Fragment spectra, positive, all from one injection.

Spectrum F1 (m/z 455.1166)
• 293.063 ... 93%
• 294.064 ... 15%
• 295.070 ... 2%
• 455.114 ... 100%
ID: Ion C18H24NaO12+, likely [M+Na]+ of C18H24O12; structure open. Eluted at 122 s.
Annotated peaks: 293.063 C12H14NaO7+ | 455.114 C18H24NaO12+ precursor
Chance of each structure for C18H24O12 [M+Na]+: 0.15 Griselinoside, COC(=O)C1=COC(OC2OC(CO)C(O)C(O)C2O)C2C(C(=O)OC)CC(=O)C12 | 0.10 Asperulosidic acid, CC(=O)OCC1=CC(O)C2C(C(=O)O)=COC(OC3OC(CO)C(O)C(O)C3O)C12 | 0.75 something else

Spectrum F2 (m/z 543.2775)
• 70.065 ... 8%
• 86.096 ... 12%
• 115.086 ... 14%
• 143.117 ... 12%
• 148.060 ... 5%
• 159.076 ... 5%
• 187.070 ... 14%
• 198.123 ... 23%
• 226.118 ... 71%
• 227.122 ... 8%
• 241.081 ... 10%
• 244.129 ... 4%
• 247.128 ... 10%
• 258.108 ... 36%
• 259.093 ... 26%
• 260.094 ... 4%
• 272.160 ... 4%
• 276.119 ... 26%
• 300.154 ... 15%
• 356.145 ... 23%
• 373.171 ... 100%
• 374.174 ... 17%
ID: Ion C23H39N6O9+, likely [M+H]+ of C23H38N6O9; structure open. Eluted at 194 s.
Annotated peaks: 70.065 C4H8N+ | 86.096 C5H12N+ | 115.086 C5H11N2O+ | 143.117 C7H15N2O+ | 148.060 C5H10NO4+ | 159.076 C6H11N2O3+ | 187.070 C7H11N2O4+ | 198.123 C9H16N3O2+ | 226.118 C10H16N3O3+ | 241.081 C10H13N2O5+ | 247.128 C10H19N2O5+ | 258.108 C10H16N3O5+ | 259.093 C11H11N6O2+ | 272.160 C12H22N3O4+ | 276.119 C10H18N3O6+ | 300.154 C13H22N3O5+ | 373.171 C15H25N4O7+

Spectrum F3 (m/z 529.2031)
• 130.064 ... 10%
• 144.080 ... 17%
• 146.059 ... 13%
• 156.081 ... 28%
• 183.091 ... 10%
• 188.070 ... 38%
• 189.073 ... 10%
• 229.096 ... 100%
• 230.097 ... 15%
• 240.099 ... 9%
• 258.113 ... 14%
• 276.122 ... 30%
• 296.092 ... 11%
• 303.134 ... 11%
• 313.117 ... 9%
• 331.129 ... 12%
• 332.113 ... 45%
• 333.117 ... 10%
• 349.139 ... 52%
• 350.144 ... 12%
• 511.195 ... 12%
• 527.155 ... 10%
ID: Ion C23H33N2O12+, likely [M+H]+ of C23H32N2O12; structure open. Eluted at 108 s.
Annotated peaks: 130.064 C9H8N+ | 144.080 C10H10N+ | 146.059 C9H8NO+ | 156.081 C11H10N+ | 183.091 C12H11N2+ | 188.070 C11H10NO2+ | 229.096 C13H13N2O2+ | 258.113 C15H16NO3+ | 276.122 C15H18NO4+ | 303.134 C16H19N2O4+ | 332.113 C20H16N2O3+• | 349.139 C17H21N2O6+

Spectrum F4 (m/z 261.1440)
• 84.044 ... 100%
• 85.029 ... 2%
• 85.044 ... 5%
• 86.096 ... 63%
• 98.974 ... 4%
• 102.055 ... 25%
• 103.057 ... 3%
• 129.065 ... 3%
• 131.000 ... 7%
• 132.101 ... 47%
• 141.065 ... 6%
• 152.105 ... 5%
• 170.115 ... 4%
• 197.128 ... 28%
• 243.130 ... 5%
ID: Ion C11H21N2O5+, likely [M+H]+ of C11H20N2O5; structure open. Eluted at 66 s.
Annotated peaks: 84.044 C4H6NO+ | 86.096 C5H12N+ | 102.055 C4H8NO2+ | 132.101 C6H14NO2+ | 141.065 C6H9N2O2+ | 152.105 C9H14NO+ | 197.128 C10H17N2O2+ (CH2O2 + H2O lost)
Chance of each structure for C11H20N2O5 [M+H]+: 0.50 Glu-Leu, CC(C)CC(NC(=O)C(N)CCC(=O)O)C(=O)O | 0.04 glutamylisoleucine, CCC(C)C(NC(=O)C(N)CCC(=O)O)C(=O)O | 0.46 something else

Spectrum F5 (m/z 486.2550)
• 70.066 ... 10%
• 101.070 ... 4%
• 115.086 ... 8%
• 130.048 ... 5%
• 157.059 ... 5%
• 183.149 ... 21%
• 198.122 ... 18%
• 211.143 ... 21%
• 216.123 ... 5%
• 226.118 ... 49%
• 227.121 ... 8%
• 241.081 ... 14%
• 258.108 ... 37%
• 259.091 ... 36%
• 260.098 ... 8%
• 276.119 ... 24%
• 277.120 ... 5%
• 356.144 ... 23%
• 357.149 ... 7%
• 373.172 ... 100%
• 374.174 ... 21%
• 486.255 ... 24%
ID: Ion C21H36N5O8+, likely [M+H]+ of C21H35N5O8; structure open. Eluted at 177 s.
Annotated peaks: 101.070 C4H9N2O+ | 115.086 C5H11N2O+ | 183.149 C10H19N2O+ | 198.122 C9H16N3O2+ | 211.143 C11H19N2O2+ | 226.118 C10H16N3O3+ | 241.081 C10H13N2O5+ | 258.108 C10H16N3O5+ | 259.091 C10H15N2O6+ | 260.098 C8H14N5O5+ | 276.119 C10H18N3O6+ | 356.144 C15H22N3O7+ | 486.255 C21H36N5O8+ precursor
Chance of each structure for C21H35N5O8 [M+H]+: 0.11 CCC(C)C(N)C(=O)N1CCCC1C(=O)NC(CCC(N)=O)C(=O)NC(CCC(=O)O)C(=O)O (in silico) | 0.06 CC(C)CC(N)C(=O)N1CCCC1C(=O)NC(CCC(N)=O)C(=O)NC(CCC(=O)O)C(=O)O (in silico) | 0.83 something else

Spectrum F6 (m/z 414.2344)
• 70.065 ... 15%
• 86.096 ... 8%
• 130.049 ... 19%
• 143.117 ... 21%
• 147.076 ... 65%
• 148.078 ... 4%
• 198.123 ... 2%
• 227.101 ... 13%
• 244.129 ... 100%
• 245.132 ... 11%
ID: Ion C18H32N5O6+, likely [M+H]+ of C18H31N5O6; structure open. Class: Polypeptides. Eluted at 177 s.
Annotated peaks: 70.065 C4H8N+ | 86.096 C5H12N+ | 130.049 C5H8NO3+ | 143.117 C7H15N2O+ | 147.076 C5H11N2O3+ | 244.129 C10H18N3O4+
Chance of each structure for C18H31N5O6 [M+H]+: 0.06 CC(C)CC(NC(=O)CN)C(=O)N1CCCC1C(=O)NC(CCC(N)=O)C(=O)O (in silico) | 0.05 CCC(C)C(NC(=O)CN)C(=O)N1CCCC1C(=O)NC(CCC(N)=O)C(=O)O (in silico) | 0.89 something else

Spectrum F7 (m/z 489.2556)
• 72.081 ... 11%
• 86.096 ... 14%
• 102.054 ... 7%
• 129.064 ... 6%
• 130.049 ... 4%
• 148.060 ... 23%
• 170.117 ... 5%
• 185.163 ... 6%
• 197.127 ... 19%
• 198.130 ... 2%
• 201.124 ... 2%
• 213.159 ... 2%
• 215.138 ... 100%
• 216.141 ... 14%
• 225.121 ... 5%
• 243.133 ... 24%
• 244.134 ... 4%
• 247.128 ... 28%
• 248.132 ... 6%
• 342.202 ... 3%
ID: The ion is C21H37N4O9+. Eluted at 186 s.
Annotated peaks: 72.081 C4H10N+ | 86.096 C5H12N+ | 102.054 C4H8NO2+ | 148.060 C5H10NO4+ | 170.117 C9H16NO2+ | 197.127 C10H17N2O2+ | 215.138 C10H19N2O3+ | 243.133 C11H19N2O4+ | 247.128 C10H19N2O5+

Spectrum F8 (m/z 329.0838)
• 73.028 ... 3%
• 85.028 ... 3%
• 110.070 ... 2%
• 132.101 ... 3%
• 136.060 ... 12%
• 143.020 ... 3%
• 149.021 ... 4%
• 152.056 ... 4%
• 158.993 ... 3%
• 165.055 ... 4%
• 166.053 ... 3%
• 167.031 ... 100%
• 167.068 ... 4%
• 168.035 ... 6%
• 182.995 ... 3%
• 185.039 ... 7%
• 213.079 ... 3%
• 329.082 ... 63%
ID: The ion is C12H18NaO9+. This ion alone may not settle the call. Eluted at 26 s.
Annotated peaks: 167.031 C6H8NaO4+ | 329.082 C12H18NaO9+ precursor

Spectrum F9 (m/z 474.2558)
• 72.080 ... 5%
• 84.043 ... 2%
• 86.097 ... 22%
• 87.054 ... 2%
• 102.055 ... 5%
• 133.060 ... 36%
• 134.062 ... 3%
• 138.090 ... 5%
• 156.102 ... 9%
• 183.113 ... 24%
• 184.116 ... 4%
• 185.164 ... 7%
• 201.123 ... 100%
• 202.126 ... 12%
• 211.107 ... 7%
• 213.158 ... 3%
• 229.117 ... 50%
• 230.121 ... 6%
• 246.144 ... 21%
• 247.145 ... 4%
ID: The ion is C20H36N5O8+. Eluted at 141 s.
Annotated peaks: 72.080 C4H10N+ | 86.097 C5H12N+ | 102.055 C4H8NO2+ | 133.060 C4H9N2O3+ | 138.090 C8H12NO+ | 156.102 C8H14NO2+ | 183.113 C9H15N2O2+ | 185.164 C10H21N2O+ | 201.123 C9H17N2O3+ | 211.107 C10H15N2O3+ | 229.117 C10H17N2O4+ | 246.144 C10H20N3O4+

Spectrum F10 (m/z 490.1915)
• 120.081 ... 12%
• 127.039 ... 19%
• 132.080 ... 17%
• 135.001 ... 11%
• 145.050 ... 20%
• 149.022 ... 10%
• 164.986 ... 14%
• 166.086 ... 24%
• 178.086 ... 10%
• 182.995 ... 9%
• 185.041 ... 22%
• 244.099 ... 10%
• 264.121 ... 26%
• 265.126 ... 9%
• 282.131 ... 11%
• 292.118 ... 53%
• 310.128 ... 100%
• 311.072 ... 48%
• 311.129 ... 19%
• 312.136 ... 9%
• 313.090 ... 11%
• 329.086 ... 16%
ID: Ion C21H32NO12+, likely [M+H]+ of C21H31NO12; structure open. Eluted at 58 s.
Annotated peaks: 127.039 C6H7O3+ | 132.080 C9H10N+ | 145.050 C6H9O4+ | 149.022 C8H5O3+ | 166.086 C9H12NO2+ | 178.086 C10H12NO2+ | 264.121 C14H18NO4+ | 282.131 C14H20NO5+ | 292.118 C15H18NO5+ | 310.128 C15H20NO6+ | 313.090 C14H17O8+ | 329.086 C14H17O9+
Chance of each structure for C21H31NO12 [M+H]+: 0.24 O=C(O)C(Cc1ccccc1)NCC1(O)OCC(O)C(OC2OC(CO)C(O)C(O)C2O)C1O | 0.06 O=C(O)C(Cc1ccccc1)NCC1(O)OC(CO)C(OC2OC(CO)C(O)C(O)C2O)C1O (in silico) | 0.70 something else

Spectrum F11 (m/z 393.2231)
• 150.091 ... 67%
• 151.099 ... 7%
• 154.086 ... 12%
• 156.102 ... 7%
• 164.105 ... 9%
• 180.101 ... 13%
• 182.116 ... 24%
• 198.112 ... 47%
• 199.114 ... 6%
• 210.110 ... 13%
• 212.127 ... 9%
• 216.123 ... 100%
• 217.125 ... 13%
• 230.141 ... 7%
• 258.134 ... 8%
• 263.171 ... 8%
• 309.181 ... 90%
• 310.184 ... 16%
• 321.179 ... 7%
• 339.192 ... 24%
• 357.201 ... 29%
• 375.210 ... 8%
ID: Ion C17H33N2O8+, likely [M+H]+ of C17H32N2O8; structure open. Class: Carboxylic acids and derivatives. Eluted at 169 s.
Annotated peaks: 150.091 C9H12NO+ | 154.086 C8H12NO2+ | 156.102 C8H14NO2+ | 180.101 C10H14NO2+ | 182.116 C10H16NO2+ | 198.112 C10H16NO3+ | 212.127 C11H18NO3+ | 216.123 C10H18NO4+ | 258.134 C12H20NO5+ | 309.181 C16H25N2O4+ (CH8O4 lost) | 321.179 C17H25N2O4+ (H8O4 lost) | 339.192 C17H27N2O5+ (3 H2O lost) | 357.201 C17H29N2O6+ (2 H2O lost) | 375.210 C17H31N2O7+ (H2O lost)

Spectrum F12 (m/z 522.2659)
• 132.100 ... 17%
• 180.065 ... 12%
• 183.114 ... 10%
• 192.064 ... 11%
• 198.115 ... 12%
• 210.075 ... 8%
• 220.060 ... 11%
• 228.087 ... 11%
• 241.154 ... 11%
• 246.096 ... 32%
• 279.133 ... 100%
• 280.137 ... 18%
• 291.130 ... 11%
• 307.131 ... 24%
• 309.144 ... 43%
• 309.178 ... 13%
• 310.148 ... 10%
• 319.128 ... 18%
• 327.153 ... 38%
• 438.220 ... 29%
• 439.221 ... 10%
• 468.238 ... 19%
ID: Not annotated. Eluted at 202 s.

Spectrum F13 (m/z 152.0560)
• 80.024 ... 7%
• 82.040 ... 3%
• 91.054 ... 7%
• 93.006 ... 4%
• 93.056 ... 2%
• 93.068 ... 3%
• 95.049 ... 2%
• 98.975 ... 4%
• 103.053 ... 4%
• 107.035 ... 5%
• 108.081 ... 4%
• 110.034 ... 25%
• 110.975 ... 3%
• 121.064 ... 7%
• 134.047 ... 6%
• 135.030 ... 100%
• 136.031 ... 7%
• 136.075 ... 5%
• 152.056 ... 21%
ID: The ion is C5H6N5O+. Eluted at 28 s.
Annotated peaks: 80.024 C3H2N3+ (C2H4N2O lost) | 107.035 C4H3N4+ (CH3NO lost) | 110.034 C4H4N3O+ (CH2N2 lost) | 135.030 C5H3N4O+ (NH3 lost) | 152.056 C5H6N5O+ precursor

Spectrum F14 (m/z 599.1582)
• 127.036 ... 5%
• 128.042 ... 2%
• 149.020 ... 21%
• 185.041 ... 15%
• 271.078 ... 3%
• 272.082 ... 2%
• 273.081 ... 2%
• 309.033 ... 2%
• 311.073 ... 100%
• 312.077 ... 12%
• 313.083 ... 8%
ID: The ion is C24H32NaO16+. Eluted at 57 s.
Annotated peaks: 127.036 C4H8NaO3+ | 149.020 C6H6NaO3+ | 185.041 C6H10NaO5+ | 311.073 C12H16NaO8+

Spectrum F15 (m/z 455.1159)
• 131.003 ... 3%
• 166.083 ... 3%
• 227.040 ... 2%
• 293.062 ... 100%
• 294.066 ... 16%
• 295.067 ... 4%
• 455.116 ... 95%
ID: Ion C18H24NaO12+, likely [M+Na]+ of C18H24O12; structure open. Eluted at 53 s.
Annotated peaks: 293.062 C12H14NaO7+ | 455.116 C18H24NaO12+ precursor
Chance of each structure for C18H24O12 [M+Na]+: 0.16 Griselinoside, COC(=O)C1=COC(OC2OC(CO)C(O)C(O)C2O)C2C(C(=O)OC)CC(=O)C12 | 0.10 Asperulosidic acid, CC(=O)OCC1=CC(O)C2C(C(=O)O)=COC(OC3OC(CO)C(O)C(O)C3O)C12 | 0.74 something else

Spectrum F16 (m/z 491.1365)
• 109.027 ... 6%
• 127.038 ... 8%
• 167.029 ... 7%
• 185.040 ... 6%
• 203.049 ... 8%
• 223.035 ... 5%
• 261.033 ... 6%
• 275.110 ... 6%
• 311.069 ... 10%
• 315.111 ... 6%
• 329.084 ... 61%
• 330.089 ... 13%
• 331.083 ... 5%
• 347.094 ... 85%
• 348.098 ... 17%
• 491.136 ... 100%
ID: Ion C18H28NaO14+, likely [M+Na]+ of C18H28O14; structure open. Eluted at 35 s.
Annotated peaks: 109.027 C6H5O2+ | 127.038 C6H7O3+ | 185.040 C6H10NaO5+ | 275.110 C10H20NaO7+ | 329.084 C12H18NaO9+ | 347.094 C12H20NaO10+ | 491.136 C18H28NaO14+ precursor

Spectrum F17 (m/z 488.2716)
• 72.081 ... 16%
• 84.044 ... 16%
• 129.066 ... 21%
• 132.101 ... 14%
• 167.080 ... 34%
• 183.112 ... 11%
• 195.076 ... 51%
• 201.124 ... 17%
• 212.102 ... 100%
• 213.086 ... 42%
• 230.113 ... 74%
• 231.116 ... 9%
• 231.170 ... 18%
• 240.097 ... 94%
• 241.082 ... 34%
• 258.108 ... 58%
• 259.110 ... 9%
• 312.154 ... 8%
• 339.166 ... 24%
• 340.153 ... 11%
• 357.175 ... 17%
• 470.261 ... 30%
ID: Ion C21H38N5O8+, likely [M+H]+ of C21H37N5O8; structure open. Eluted at 209 s.
Annotated peaks: 72.081 C4H10N+ | 84.044 C4H6NO+ | 129.066 C5H9N2O2+ | 132.101 C6H14NO2+ | 167.080 C8H11N2O2+ | 183.112 C9H15N2O2+ | 195.076 C9H11N2O3+ | 201.124 C9H17N2O3+ | 212.102 C9H14N3O3+ | 213.086 C9H13N2O4+ | 230.113 C9H16N3O4+ | 231.170 C11H23N2O3+ | 240.097 C10H14N3O4+ | 241.082 C10H13N2O5+ | 258.108 C10H16N3O5+ | 312.154 C14H22N3O5+ | 357.175 C15H25N4O6+ | 470.261 C21H36N5O7+ (H2O lost)
Chance of each structure for C21H37N5O8 [M+H]+: 0.08 CC(C)CC(NC(=O)C(NC(=O)C(CCC(=O)O)NC(=O)C(N)CCC(N)=O)C(C)C)C(=O)O (in silico) | 0.05 CCC(C)C(NC(=O)C(NC(=O)C(CCC(=O)O)NC(=O)C(N)CCC(N)=O)C(C)C)C(=O)O (in silico) | 0.87 something else

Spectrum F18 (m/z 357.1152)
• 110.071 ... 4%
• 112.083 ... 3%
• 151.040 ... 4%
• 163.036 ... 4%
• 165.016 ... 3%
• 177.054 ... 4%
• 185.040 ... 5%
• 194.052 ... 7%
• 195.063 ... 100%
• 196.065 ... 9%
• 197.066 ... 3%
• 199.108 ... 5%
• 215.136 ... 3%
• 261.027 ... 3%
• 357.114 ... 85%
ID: Ion C14H22NaO9+, likely [M+Na]+ of C14H22O9; structure open. Eluted at 192 s.
Annotated peaks: 163.036 C7H8NaO3+ | 195.063 C8H12NaO4+ | 199.108 C12H16NaO+ | 357.114 C14H22NaO9+ precursor

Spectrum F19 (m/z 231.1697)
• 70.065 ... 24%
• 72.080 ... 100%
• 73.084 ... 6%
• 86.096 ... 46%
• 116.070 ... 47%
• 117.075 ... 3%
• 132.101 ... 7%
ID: Ion C11H23N2O3+, likely [M+H]+ of C11H22N2O3; structure open. Eluted at 135 s.
Annotated peaks: 70.065 C4H8N+ | 72.080 C4H10N+ | 86.096 C5H12N+ | 116.070 C5H10NO2+ | 132.101 C6H14NO2+ (C5H9NO lost)

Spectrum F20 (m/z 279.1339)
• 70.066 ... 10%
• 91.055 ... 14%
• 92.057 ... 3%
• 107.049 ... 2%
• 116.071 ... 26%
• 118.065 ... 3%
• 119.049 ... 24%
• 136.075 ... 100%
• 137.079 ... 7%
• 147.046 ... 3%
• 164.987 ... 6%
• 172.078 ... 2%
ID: tyrosyl-proline, C14H18N2O4, [M+H]+, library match (level 2). SMILES C1CC(C(=O)O)N(C(=O)C(N)Cc2ccc(O)cc2)C1. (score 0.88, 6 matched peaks). Eluted at 87 s.
Annotated peaks: 91.055 C7H7+ benzyl/tropylium | 116.071 C5H10NO2+ from *N1CCCC1C(=O)O | 118.065 C8H8N+ | 119.049 C8H7O+ | 136.075 C8H10NO+ tyrosine immonium

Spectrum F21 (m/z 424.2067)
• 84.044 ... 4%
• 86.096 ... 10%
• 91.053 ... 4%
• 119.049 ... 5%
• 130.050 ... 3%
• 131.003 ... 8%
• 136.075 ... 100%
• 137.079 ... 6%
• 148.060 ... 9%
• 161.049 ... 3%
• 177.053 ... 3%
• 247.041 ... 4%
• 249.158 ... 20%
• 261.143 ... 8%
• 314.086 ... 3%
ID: Ion C20H30N3O7+, likely [M+H]+ of C20H29N3O7; structure open. Eluted at 183 s.
Annotated peaks: 86.096 C5H12N+ | 91.053 C7H7+ | 119.049 C8H7O+ | 136.075 C8H10NO+ | 148.060 C5H10NO4+ | 249.158 C14H21N2O2+ | 261.143 C11H21N2O5+
Chance of each structure for C20H29N3O7 [M+H]+: 0.49 Tyr-Leu-Glu, CC(C)CC(NC(=O)C(N)Cc1ccc(O)cc1)C(=O)NC(CCC(=O)O)C(=O)O | 0.05 Tyr-Ile-Glu, CCC(C)C(NC(=O)C(N)Cc1ccc(O)cc1)C(=O)NC(CCC(=O)O)C(=O)O | 0.46 something else

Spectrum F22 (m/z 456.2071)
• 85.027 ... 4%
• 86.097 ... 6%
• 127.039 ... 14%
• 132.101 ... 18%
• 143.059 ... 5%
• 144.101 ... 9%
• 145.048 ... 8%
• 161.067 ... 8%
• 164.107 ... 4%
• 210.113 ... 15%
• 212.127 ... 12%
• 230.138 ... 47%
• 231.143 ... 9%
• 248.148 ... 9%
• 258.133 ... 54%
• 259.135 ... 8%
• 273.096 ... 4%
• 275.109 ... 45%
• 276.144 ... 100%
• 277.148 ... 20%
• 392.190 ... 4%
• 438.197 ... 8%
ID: Ion C18H34NO12+, likely [M+H]+ of C18H33NO12; structure open. Eluted at 31 s.
Annotated peaks: 127.039 C6H7O3+ | 132.101 C6H14NO2+ | 144.101 C7H14NO2+ | 164.107 C10H14NO+ | 210.113 C11H16NO3+ | 212.127 C11H18NO3+ | 230.138 C11H20NO4+ | 248.148 C11H22NO5+ | 258.133 C12H20NO5+ | 276.144 C12H22NO6+ | 392.190 C17H30NO9+ (CH2O2 + H2O lost) | 438.197 C18H32NO11+ (H2O lost)
Chance of each structure for C18H33NO12 [M+H]+: 0.23 CC(C)CC(NCC1(O)OCC(O)C(OC2OC(CO)C(O)C(O)C2O)C1O)C(=O)O | 0.13 CC(C)CC(NCC1(O)OC(CO)C(OC2OC(CO)C(O)C(O)C2O)C1O)C(=O)O | 0.64 something else

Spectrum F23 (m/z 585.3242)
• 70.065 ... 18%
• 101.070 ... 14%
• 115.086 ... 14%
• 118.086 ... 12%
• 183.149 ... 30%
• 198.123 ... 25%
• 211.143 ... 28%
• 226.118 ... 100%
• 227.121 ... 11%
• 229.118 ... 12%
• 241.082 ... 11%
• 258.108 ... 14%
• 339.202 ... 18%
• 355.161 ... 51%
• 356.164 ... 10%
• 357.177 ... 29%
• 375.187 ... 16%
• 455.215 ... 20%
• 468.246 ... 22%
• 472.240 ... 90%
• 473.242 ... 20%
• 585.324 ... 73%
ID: Ion C26H45N6O9+, likely [M+H]+ of C26H44N6O9; structure open. Eluted at 212 s.
Annotated peaks: 70.065 C4H8N+ | 101.070 C4H9N2O+ | 115.086 C5H11N2O+ | 118.086 C5H12NO2+ | 183.149 C10H19N2O+ | 198.123 C9H16N3O2+ | 211.143 C11H19N2O2+ | 226.118 C10H16N3O3+ | 258.108 C10H16N3O5+ | 375.187 C15H27N4O7+ | 585.324 C26H45N6O9+ precursor
Chance of each structure for C26H44N6O9 [M+H]+: 0.11 CC(C)CC(N)C(=O)N1CCCC1C(=O)NC(CCC(N)=O)C(=O)NC(CCC(=O)O)C(=O)NC(C(=O)O)C(C)C (in silico) | 0.06 CCC(C)C(N)C(=O)N1CCCC1C(=O)NC(CCC(N)=O)C(=O)NC(CCC(=O)O)C(=O)NC(C(=O)O)C(C)C (in silico) | 0.83 something else

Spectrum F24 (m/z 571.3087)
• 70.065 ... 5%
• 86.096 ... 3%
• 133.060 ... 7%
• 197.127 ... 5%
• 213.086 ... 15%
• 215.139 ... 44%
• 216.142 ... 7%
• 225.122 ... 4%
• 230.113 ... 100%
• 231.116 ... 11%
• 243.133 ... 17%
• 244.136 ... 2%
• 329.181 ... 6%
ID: Ion C25H43N6O9+, likely [M+H]+ of C25H42N6O9; structure open. Class: Polypeptides. Eluted at 202 s.
Annotated peaks: 70.065 C4H8N+ | 133.060 C4H9N2O3+ | 197.127 C10H17N2O2+ | 213.086 C9H13N2O4+ | 215.139 C10H19N2O3+ | 230.113 C9H16N3O4+ | 329.181 C14H25N4O5+
Chance of each structure for C25H42N6O9 [M+H]+: 0.49 CCC(C)C(NC(=O)C(N)CCC(=O)O)C(=O)NC(C(=O)N1CCCC1C(=O)NC(CC(N)=O)C(=O)O)C(C)C | 0.51 something else

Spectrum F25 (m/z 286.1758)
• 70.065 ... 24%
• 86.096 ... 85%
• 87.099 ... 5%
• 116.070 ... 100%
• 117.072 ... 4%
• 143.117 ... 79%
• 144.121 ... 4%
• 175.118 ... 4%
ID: Ion C13H24N3O4+, likely [M+H]+ of C13H23N3O4; structure open. Eluted at 195 s.
Annotated peaks: 70.065 C4H8N+ | 86.096 C5H12N+ | 116.070 C5H10NO2+ | 143.117 C7H15N2O+
Chance of each structure for C13H23N3O4 [M+H]+: 0.46 Gly-Ile-Pro, CCC(C)C(NC(=O)CN)C(=O)N1CCCC1C(=O)O | 0.04 Gly-Leu-Pro, CC(C)CC(NC(=O)CN)C(=O)N1CCCC1C(=O)O | 0.50 something else

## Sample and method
Source given for the study: food metagenome
MS platform: maXis
Preparation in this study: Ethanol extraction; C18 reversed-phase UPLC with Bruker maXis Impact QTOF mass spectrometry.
Extract: ethanol
Material: food
Method: C18 RP-UPLC, Bruker maXis Impact QTOF
Study: ONR - Human Diet - QTOF
Keywords: food
